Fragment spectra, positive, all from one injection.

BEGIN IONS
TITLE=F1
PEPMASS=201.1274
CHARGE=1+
79.054 56 C6H7+ loss of C8H10O
107.049 40 C7H7O+ loss of C7H10
117.070 37 C9H9+ loss of C5H8O
145.065 333 C10H9O+ loss of C4H8
145.101 74 C11H13+ loss of C3H4O
158.073 49
159.117 42 C12H15+ loss of C2H2O
173.096 610 C12H13O+ loss of C2H4
174.099 43
201.127 999 C14H17O+ (precursor)
END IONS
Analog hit: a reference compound | Cc1ccc2c(c1)C1(C(C)C)CCC2(C)OO1 | [M+H-H2O]+ | delta -14.0157 | -CH2. (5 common, 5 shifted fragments) That gives C14H17O+. The scaffold is a hypothesis. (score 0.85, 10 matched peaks). RT = 5.1 min

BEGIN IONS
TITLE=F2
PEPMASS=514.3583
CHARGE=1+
59.050 679 C3H7O+
103.075 156 C5H11O2+
117.091 43 C6H13O2+
123.042 30
131.070 999 C6H11O3+
189.112 48 C9H17O4+
265.717 29
271.030 28
275.005 28
324.778 29
END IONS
Ion C24H52NO10+, likely [M+NH4]+ of C24H48O10; structure open. Confidence 0.98. RT = 4.6 min.
Chance of each structure for C24H48O10 [M+NH4]+: 16% CC(O)COC(C)COC(C)COC(C)COC(C)COC(C)COC(C)COC(C)C(=O)O (in silico); 8% CC(O)COC(C)COC(C)COC(C)C(=O)OC(C)COC(C)COC(C)COC(C)CO; 4% CC(O)COC(C)COC(C)COC(C)COC(C)COC(C)COC(C)COCCC(=O)O; 72% not listed

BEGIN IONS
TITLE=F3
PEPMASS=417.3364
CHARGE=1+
81.070 245 C6H9+
99.080 314 C6H11O+
109.101 148 C8H13+
123.042 93
127.113 103 C8H15O+
133.101 131 C10H13+
159.116 99 C12H15+
255.211 151 C19H27+ loss of C8H18O3
271.205 165 C19H27O+ loss of C8H18O2
417.338 999 C27H45O3+ (precursor)
END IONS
Ion formula C27H45O3+; adduct and structure open. Class: Steroids and steroid derivatives. Confidence 1.00. RT = 5.0 min

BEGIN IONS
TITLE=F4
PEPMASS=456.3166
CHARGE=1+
59.050 767 C3H7O+
86.097 37
95.086 42 C7H11+
103.075 147 C5H11O2+
117.091 121 C6H13O2+
123.042 51
131.070 999 C6H11O3+
338.966 37
382.878 33
440.347 51
END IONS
Ion C21H46NO9+, likely [M+NH4]+ of C21H42O9; structure open. Confidence 0.97. RT = 4.3 min.
Chance of each structure for C21H42O9 [M+NH4]+: 15% CC(O)COC(C)COC(C)COC(C)COC(C)COC(C)COC(C)C(=O)O (in silico); 5% CC(O)COC(C)COC(C)COC(C)COC(C)COC(C)COCCC(=O)O; 80% not listed

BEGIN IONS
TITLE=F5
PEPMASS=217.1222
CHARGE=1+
67.055 95 C5H7+ loss of C9H10O2
81.070 71 C6H9+ loss of C8H8O2
95.049 218 C6H7O+ loss of C8H10O
107.049 122 C7H7O+ loss of C7H10O
133.102 73 C10H13+ loss of C4H4O2
135.080 141 C9H11O+ loss of C5H6O
161.096 278 C11H13O+ loss of C3H4O
189.091 228 C12H13O2+ loss of C2H4
189.127 177 C13H17O+ loss of CO
217.123 999 C14H17O2+ (precursor)
END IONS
Ion formula C14H17O2+; adduct and structure open. Confidence 0.99. RT = 5.4 min

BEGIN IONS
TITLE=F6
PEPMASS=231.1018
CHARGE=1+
81.070 72 C6H9+ loss of C8H6O3
93.070 76 C7H9+ loss of C7H6O3
107.049 481 C7H7O+ loss of C7H8O2
121.065 763 C8H9O+ loss of C6H6O2
123.044 82 C7H7O2+ loss of C7H8O
137.060 999 C8H9O2+ loss of C6H6O
151.039 154 C8H7O3+ loss of C6H8
171.117 104
213.128 97
231.101 242 C14H15O3+ (precursor)
END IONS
Ion formula C14H15O3+; adduct and structure open. Class: Stilbenes. Confidence 1.00. RT = 3.5 min

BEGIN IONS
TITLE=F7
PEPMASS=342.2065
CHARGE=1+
84.081 107 C5H10N+
107.049 160 C7H7O+
121.065 210 C8H9O+
165.091 165 C10H13O2+ loss of C11H15NO
187.111 46 C13H15O+ loss of C8H13NO2
199.111 51 C14H15O+ loss of C7H13NO2
244.154 41
271.133 227 C17H19O3+ loss of C4H9N
293.153 161 C20H21O2+ loss of CH7NO
342.206 999 C21H28NO3+ (precursor)
END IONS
Ion formula C21H28NO3+; adduct and structure open. Confidence 0.91. RT = 4.1 min

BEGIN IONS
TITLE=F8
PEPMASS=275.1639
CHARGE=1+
79.054 121 C6H7+ loss of C11H16O3
81.070 257 C6H9+ loss of C11H14O3
91.054 194 C7H7+ loss of C10H16O3
105.070 125 C8H9+ loss of C9H14O3
107.086 397 C8H11+ loss of C9H12O3
133.101 360 C10H13+ loss of C7H10O3
135.080 536 C9H11O+ loss of C8H12O2
137.060 999 C8H9O2+ loss of C9H14O
139.135 111
163.076 370 C10H11O2+ loss of C7H12O
END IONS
Ion formula C17H23O3+; adduct and structure open. Confidence 1.00. RT = 5.7 min

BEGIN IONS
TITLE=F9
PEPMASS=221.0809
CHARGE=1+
56.965 84
147.044 999 C9H7O2+ loss of C3H6O2
147.117 85
161.060 177 C10H9O2+ loss of C2H4O2
161.132 105
175.076 102 C11H11O2+ loss of CH2O2
175.148 109
199.064 119
217.075 238
221.081 453 C12H13O4+ (precursor)
END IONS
Ion formula C12H13O4+; adduct and structure open. Confidence 0.97. RT = 4.4 min

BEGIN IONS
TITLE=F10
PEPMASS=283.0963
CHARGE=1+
55.055 73 C4H7+
69.070 108 C5H9+
81.070 99 C6H9+
91.054 340 C7H7+ loss of C10H8O4
95.086 107
97.101 85
107.050 83 C7H7O+ loss of C10H8O3
109.102 79
192.042 662 C10H8O4+•
283.096 999 C17H15O4+ (precursor)
END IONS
Ion formula C17H15O4+; adduct and structure open. Confidence 1.00. RT = 5.1 min

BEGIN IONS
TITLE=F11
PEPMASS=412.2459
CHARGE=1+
57.071 74 C4H9+
62.061 160 C2H8NO+
81.070 82 C6H9+
83.086 74 C6H11+
109.101 163 C8H13+
119.086 74 C9H11+
133.065 112 C9H9O+
240.232 82 C15H30NO+ loss of C3H9O6P
271.227 999 C16H31O3+ loss of C2H8NO4P
272.231 80
END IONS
LPE 13:0, C18H38NO7P, [M+H]+; lysophosphatidylethanolamine by its class-specific fragments. RT = 5.3 min

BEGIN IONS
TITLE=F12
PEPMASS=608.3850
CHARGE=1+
50.058 55
87.044 115 C4H7O2+
89.060 999 C4H9O2+ from *CCOCCO
133.086 590 C6H13O3+ from *CCOCCOCCO
136.947 60
177.112 125 C8H17O4+ from *CCOCCOCCOCCO
343.144 71
END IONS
[M+NH4]+ of C26H54O14: HO-PEG13-OH, OCCOCCOCCOCCOCCOCCOCCOCCOCCOCCOCCOCCOCCO. Class: Organooxygen compounds. Confidence 0.96. RT = 3.1 min.
Chance of each structure for C26H54O14 [M+NH4]+: 96% HO-PEG13-OH, OCCOCCOCCOCCOCCOCCOCCOCCOCCOCCOCCOCCOCCO; 4% not listed

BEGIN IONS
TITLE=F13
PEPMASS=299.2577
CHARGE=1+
57.034 154 C3H5O+
57.070 480 C4H9+
69.070 246 C5H9+
71.086 384 C5H11+
81.070 291 C6H9+
83.086 222 C6H11+
85.101 275 C6H13+
95.086 373 C7H11+
109.101 204 C8H13+ loss of C10H22O3
299.258 999 C18H35O3+ (precursor)
END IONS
Ion formula C18H35O3+; adduct and structure open. Class: Glycerolipids. Confidence 1.00. RT = 5.7 min

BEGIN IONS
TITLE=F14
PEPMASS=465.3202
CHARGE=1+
85.065 87 C5H9O+
95.085 73 C7H11+
113.060 75 C6H9O2+
147.117 81 C11H15+
269.190 399
287.201 999 C19H27O2+ loss of C8H18O4
288.204 111
305.211 115 C19H29O3+ loss of C8H16O3
389.267 120
447.312 275
END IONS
Ion C27H45O6+, likely [M+H]+ of C27H44O6; structure open. Class: Steroids and steroid derivatives. Confidence 0.94. RT = 4.4 min.
Chance of each structure for C27H44O6 [M+H]+: 30% atroviolacegenin, CC1C2C(CC3C4CC(O)C5CC(O)C(O)CC5(C)C4CCC32C)OC12CCC(CO)CO2; 70% not listed

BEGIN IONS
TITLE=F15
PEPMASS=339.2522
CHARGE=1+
81.070 126 C6H9+
95.085 118 C7H11+
107.086 97 C8H11+
109.101 98 C8H13+
119.085 83 C9H11+
121.101 258 C9H13+
123.117 116 C9H15+
293.173 94
303.231 91 C20H31O2+ loss of 2 H2O
339.251 999 C20H35O4+ (precursor)
END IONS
Ion C20H35O4+, likely [M+H]+ of C20H34O4; structure open. Confidence 0.72. RT = 3.9 min

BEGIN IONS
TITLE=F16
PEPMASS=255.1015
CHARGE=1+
83.086 47
93.070 50 C7H9+ loss of C9H6O3
107.049 96 C7H7O+ loss of C9H8O2
119.049 271 C8H7O+ loss of C8H8O2
121.029 50 C7H5O2+ loss of C9H10O
147.044 776 C9H7O2+ loss of C7H8O
209.095 52 C15H13O+ loss of CH2O2
213.091 350 C14H13O2+ loss of C2H2O
227.106 243 C15H15O2+ loss of CO
255.101 999 C16H15O3+ (precursor)
END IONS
Ion formula C16H15O3+; adduct and structure open. Confidence 1.00. RT = 3.9 min.
Chance of each structure for C16H14O3 [M+H]+: 6% 3-(4-methoxyphenyl)-5-methyl-3H-1-benzofuran-2-one, COc1ccc(C2C(=O)Oc3ccc(C)cc32)cc1; 4% 3-(2-hydroxy-5-methylphenyl)-5-methyl-3H-1-benzofuran-2-one, Cc1ccc(O)c(C2C(=O)Oc3ccc(C)cc32)c1; 90% not listed

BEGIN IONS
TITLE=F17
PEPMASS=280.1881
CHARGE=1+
67.055 69 C5H7+
81.070 172 C6H9+ loss of C8H18NNaO3
95.086 120 C7H11+ loss of C7H16NNaO3
109.101 51 C8H13+ loss of C6H14NNaO3
123.116 67 C9H15+ loss of C5H12NNaO3
135.117 54 C10H15+ loss of C4H12NNaO3
203.937 47
231.803 48
269.923 51
280.188 999 C14H27NNaO3+ (precursor)
END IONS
Ion C14H27NNaO3+, likely [M+Na]+ of C14H27NO3; structure open. Class: Fatty Acyls. This ion alone may not settle the call. Confidence 0.92. RT = 5.1 min

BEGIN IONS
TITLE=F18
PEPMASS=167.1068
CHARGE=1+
71.050 303 C4H7O+ loss of C6H8O
79.055 282 C6H7+ loss of C4H8O2
81.070 239 C6H9+ loss of C4H6O2
84.960 346
93.070 470 C7H9+ loss of C3H6O2
107.086 459 C8H11+ loss of C2H4O2
121.101 999 C9H13+ loss of CH2O2
139.112 283 C9H15O+ loss of CO
149.096 248 C10H13O+ loss of H2O
167.107 659 C10H15O2+ (precursor)
END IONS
Ion formula C10H15O2+; adduct and structure open. Confidence 1.00. RT = 3.0 min

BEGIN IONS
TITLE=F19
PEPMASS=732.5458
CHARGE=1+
57.034 73 C3H5O+
59.050 999 C3H7O+
74.044 27
115.075 36
117.091 357 C6H13O2+
175.133 142 C9H19O3+
415.838 39
618.840 37
630.529 35
671.794 35
END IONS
[M+NH4]+ of C36H74O13: PPG (12), CC(O)COC(C)COC(C)COC(C)COC(C)COC(C)COC(C)COC(C)COC(C)COC(C)COC(C)COC(C)CO. Class: Organooxygen compounds. Confidence 0.94. RT = 5.8 min.
Chance of each structure for C36H74O13 [M+NH4]+: 94% PPG (12), CC(O)COC(C)COC(C)COC(C)COC(C)COC(C)COC(C)COC(C)COC(C)COC(C)COC(C)COC(C)CO; 6% not listed

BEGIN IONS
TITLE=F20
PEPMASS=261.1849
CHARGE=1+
93.070 151 C7H9+ loss of C10H16O2
95.086 154 C7H11+ loss of C10H14O2
107.086 187 C8H11+ loss of C9H14O2
119.086 156 C9H11+ loss of C8H14O2
145.101 247 C11H13+ loss of C6H12O2
149.096 241 C10H13O+ loss of C7H12O
159.117 211 C12H15+ loss of C5H10O2
201.164 211 C15H21+ loss of C2H4O2
243.174 378 C17H23O+ loss of H2O
261.185 999 C17H25O2+ (precursor)
END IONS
Ion formula C17H25O2+; adduct and structure open. Confidence 0.98. RT = 4.5 min

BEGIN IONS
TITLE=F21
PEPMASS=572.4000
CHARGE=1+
59.050 868 C3H7O+
76.042 39
103.075 176 C5H11O2+
117.091 58 C6H13O2+
123.042 61
131.070 999 C6H11O3+
189.186 39
230.771 41
355.415 46
437.482 41
END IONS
Ion C27H58NO11+, likely [M+NH4]+ of C27H54O11; structure open. Confidence 0.98. RT = 5.0 min.
Chance of each structure for C27H54O11 [M+NH4]+: 10% CC(O)COC(C)COC(C)COC(C)COC(C)COC(C)COC(C)COC(C)COC(C)C(=O)O (in silico); 8% CC(O)COC(C)COC(C)COC(C)C(=O)OC(C)COC(C)COC(C)COC(C)COC(C)CO; 7% CC(O)COC(C)COC(C)COC(C)COC(C)COC(C)COC(C)COC(C)COCCC(=O)O; 75% not listed

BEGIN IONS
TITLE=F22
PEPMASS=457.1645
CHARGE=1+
98.054 37
107.049 999 C7H7O+
119.049 83 C8H7O+
135.044 175 C8H7O2+
145.065 43 C10H9O+
147.044 69 C9H7O2+
211.076 42 C14H11O2+
229.086 647 C14H13O3+
230.090 69
257.081 793 C15H13O4+
END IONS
Ion formula C28H25O6+; adduct and structure open. Confidence 0.98. RT = 3.7 min

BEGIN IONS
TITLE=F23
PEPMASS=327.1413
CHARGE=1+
81.070 82 C6H9+
95.086 122 C7H11+
107.086 72 C8H11+
123.042 91 C5H8NaO2+
209.079 171 C9H14NaO4+ loss of C5H10O3
223.094 182 C10H16NaO4+ loss of C4H8O3
227.089 452 C9H16NaO5+ loss of C5H8O2
241.105 115 C10H18NaO5+ loss of C4H6O2
291.195 174
327.142 999 C14H24NaO7+ (precursor)
END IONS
Ion C14H24NaO7+, likely [M+Na]+ of C14H24O7; structure open. Confidence 0.94. RT = 3.9 min

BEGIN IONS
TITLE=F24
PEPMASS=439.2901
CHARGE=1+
57.034 82 C3H5O+
59.050 999 C3H7O+
69.070 49 C5H9+
103.075 218 C5H11O2+
116.083 50
121.102 61 C9H13+
131.070 935 C6H11O3+
157.122 73 C9H17O2+
209.078 69
214.836 50
END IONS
Ion C21H43O9+, likely [M+H]+ of C21H42O9; structure open. Class: Organooxygen compounds. Confidence 0.96. RT = 4.3 min.
Chance of each structure for C21H42O9 [M+H]+: 17% CC(O)COC(C)COC(C)COC(C)COC(C)COC(C)COC(C)C(=O)O (in silico); 8% CC(O)COC(C)COC(C)COC(C)COC(C)COC(C)COCCC(=O)O; 75% not listed

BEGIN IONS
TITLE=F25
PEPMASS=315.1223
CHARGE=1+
107.049 156 C7H7O+
123.044 247 C7H7O2+ loss of C11H12O3
208.038 96
251.107 137 C17H15O2+ loss of CH2O2 + H2O
256.073 187 C15H12O4+•
269.081 999 C16H13O4+ loss of C2H6O
270.084 101
279.102 100 C18H15O3+ loss of 2 H2O
297.112 687 C18H17O4+ loss of H2O
315.123 293 C18H19O5+ (precursor)
END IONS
Ion C18H19O5+, likely [M+H]+ of C18H18O5; structure open. Class: 2-arylbenzofuran flavonoids. Confidence 0.97. RT = 3.8 min.
Chance of each structure for C18H18O5 [M+H]+: 45% COc1cc(CCCO)cc2cc(-c3ccc(O)c(O)c3)oc12; 5% COc1cc(CCCO)cc2cc(-c3cc(O)cc(O)c3)oc12; 4% COc1cccc2cc(-c3c(CCCO)ccc(O)c3O)oc12; 46% not listed

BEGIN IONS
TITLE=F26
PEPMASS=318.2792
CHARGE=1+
55.040 20
56.965 27
58.082 26
101.852 29
126.895 24
291.744 29
300.269 453 C21H34N+ loss of H2O
301.271 50
318.279 999 C21H36NO+ (precursor)
END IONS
Ion formula C21H36NO+; adduct and structure open. Confidence 0.95. RT = 5.4 min

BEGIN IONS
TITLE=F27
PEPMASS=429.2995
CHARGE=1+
81.034 80 C5H5O+
81.070 57 C6H9+
95.086 89 C7H11+
105.070 70 C8H9+
119.085 409 C9H11+
121.101 63 C9H13+
133.065 999 C9H9O+
134.069 72
301.180 71 C19H25O3+ loss of C8H16O
329.335 61
END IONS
Ion C27H41O4+, likely [M+H]+ of C27H40O4; structure open. Confidence 0.76. RT = 5.0 min

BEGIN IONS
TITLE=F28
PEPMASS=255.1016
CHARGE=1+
167.086 66 C13H11+ loss of C3H4O3
183.081 333 C13H11O+ loss of C3H4O2
185.096 240 C13H13O+ loss of C3H2O2
191.086 68 C15H11+ loss of CH2O2 + H2O
194.073 73
209.096 352 C15H13O+ loss of CH2O2
213.091 523 C14H13O2+ loss of C2H2O
225.091 999 C15H13O2+ loss of CH2O
226.095 94
255.101 75 C16H15O3+ (precursor)
END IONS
Ion C16H15O3+, likely [M+H]+ of C16H14O3; structure open. Confidence 0.92. RT = 3.3 min

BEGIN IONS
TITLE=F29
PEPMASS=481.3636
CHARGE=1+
95.086 43 C7H11+
100.076 57 C5H10NO+
129.138 62 C7H17N2+
285.187 39
293.211 750 C18H29O3+ loss of C9H20N2O2
294.214 56
303.197 44
392.279 76 C23H38NO4+ loss of C4H11NO
463.352 176 C27H47N2O4+ loss of H2O
481.364 999 C27H49N2O5+ (precursor)
END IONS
Best ion formula, uncertain: C27H49N2O5+. Confidence 0.73. RT = 4.4 min

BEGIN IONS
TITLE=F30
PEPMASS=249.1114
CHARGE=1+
81.070 260 C6H9+ loss of C8H8O4
93.070 301 C7H9+ loss of C7H8O4
95.086 255 C7H11+ loss of C7H6O4
119.085 289 C9H11+ loss of C5H6O4
121.101 254 C9H13+ loss of C5H4O4
133.102 336 C10H13+ loss of C4H4O4
189.164 281
231.102 999 C14H15O3+ loss of H2O
231.138 259
249.112 527 C14H17O4+ (precursor)
END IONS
Best ion formula, uncertain: C14H17O4+. Confidence 0.83. RT = 3.8 min

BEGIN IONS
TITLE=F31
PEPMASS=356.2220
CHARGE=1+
84.081 108 C5H10N+
121.065 662 C8H9O+
122.068 21
135.080 230 C9H11O+
199.112 56 C14H15O+ loss of C8H15NO2
209.078 26
285.148 172 C18H21O3+ loss of C4H9N
307.169 149 C21H23O2+ loss of CH7NO
324.195 49 C21H26NO2+ loss of CH4O
356.222 999 C22H30NO3+ (precursor)
END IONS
Ion formula C22H30NO3+; adduct and structure open. Confidence 1.00. RT = 4.8 min

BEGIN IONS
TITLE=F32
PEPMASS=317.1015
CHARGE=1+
107.049 76 C7H7O+
207.080 62 C15H11O+ loss of C2H6O5
211.075 115 C14H11O2+ loss of C3H6O4
225.091 561 C15H13O2+ loss of C2H4O4
253.086 690 C16H13O3+ loss of CH2O2 + H2O
257.081 501 C15H13O4+ loss of C2H4O2
271.096 999 C16H15O4+ loss of CH2O2
272.099 61
299.091 270 C17H15O5+ loss of H2O
317.102 69 C17H17O6+ (precursor)
END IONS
Ion C17H17O6+, likely [M+H]+ of C17H16O6; structure open. Confidence 0.96. RT = 3.2 min.
Chance of each structure for C17H16O6 [M+H]+: 10% O=C(O)Cc1cc(Cc2ccc(O)c(CC(=O)O)c2)ccc1O; 6% CC1(C)OC(CC(=O)O)CC2=C1C(=O)c1c(O)cccc1C2=O; 84% not listed

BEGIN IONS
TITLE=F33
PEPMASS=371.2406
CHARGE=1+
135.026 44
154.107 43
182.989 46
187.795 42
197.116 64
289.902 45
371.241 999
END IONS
Unassigned. RT = 3.0 min

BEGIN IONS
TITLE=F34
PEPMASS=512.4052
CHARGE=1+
70.066 458 C4H8N+
100.076 352 C5H10NO+
140.107 91 C8H14NO+
142.123 159 C8H16NO+
197.165 638 C11H21N2O+
336.253 825 C20H34NO3+ loss of C8H20N2O2
396.312 393
494.395 999 C28H52N3O4+ loss of H2O
495.396 163
512.406 638 C28H54N3O5+ (precursor)
END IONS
C28H54N3O5+ fits the precursor and fragments; [M+H]+ of C28H53N3O5. Structure not assigned. RT = 4.4 min

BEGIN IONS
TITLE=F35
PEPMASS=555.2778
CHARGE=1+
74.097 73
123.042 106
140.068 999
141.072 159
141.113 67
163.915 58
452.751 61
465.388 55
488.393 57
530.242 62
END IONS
No confident match or formula. RT = 5.5 min

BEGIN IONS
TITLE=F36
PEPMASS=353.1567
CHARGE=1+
123.042 96 C5H8NaO2+
193.083 49 C9H14NaO3+ loss of C7H12O4
272.860 37
353.157 999 C16H26NaO7+ (precursor)
END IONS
Ion formula C16H26NaO7+; adduct and structure open. Confidence 0.91. RT = 4.8 min

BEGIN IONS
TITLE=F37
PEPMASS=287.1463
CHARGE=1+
62.982 66
81.070 11 C6H9+
107.049 11 C7H7O+ loss of C5H17NaO5
107.086 16 C8H11+ loss of C4H13NaO6
123.043 12 C7H7O2+ loss of C5H17NaO4
123.987 9
215.126 266 C9H20NaO4+ loss of C3H4O2
215.146 13
269.117 13
287.148 999 C12H24NaO6+ (precursor)
END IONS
Ion C12H24NaO6+, likely [M+Na]+ of C12H24O6; structure open. Class: Carboxylic acids and derivatives. Confidence 0.94. RT = 2.9 min.
Chance of each structure for C12H24O6 [M+Na]+: 44% 3-[2-[2-(2-propoxyethoxy)ethoxy]ethoxy]propanoic acid, CCCOCCOCCOCCOCCC(=O)O; 56% not listed

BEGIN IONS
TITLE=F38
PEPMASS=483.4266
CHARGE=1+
72.081 76 C4H10N+
114.103 104 C5H12N3+
115.086 35 C5H11N2O+
377.351 59
378.337 123 C24H44NO2+ loss of C3H11N3O
379.339 27
395.363 24 C24H47N2O2+ loss of C3H8N2O
396.347 45 C24H46NO3+ loss of C3H9N3
420.358 104 C25H46N3O2+ loss of C2H9NO
483.427 999 C27H55N4O3+ (precursor)
END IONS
Ion C27H55N4O3+, likely [M+H]+ of C27H54N4O3; structure open. Confidence 0.89. RT = 4.7 min.
Chance of each structure for C27H54N4O3 [M+H]+: 13% N=C(N)NCCCCNC(=O)CCCCCCCCCCCCCCCCCCCCC(=O)O (in silico); 8% CN(C)C(=N)NCCCCNC(=O)CCCCCCCCCCCCCCCCCCC(=O)O (in silico); 79% not listed

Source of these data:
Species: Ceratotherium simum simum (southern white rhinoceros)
Acquired on: Q Exactive
Sample: health: healthy; method: C18 reverse phase, positive ESI, Q Exactive; sex: male; material: feces; extract: methanol-water (1:1)
Project: SD Zoo - Rhino fecal samples 2019
MassIVE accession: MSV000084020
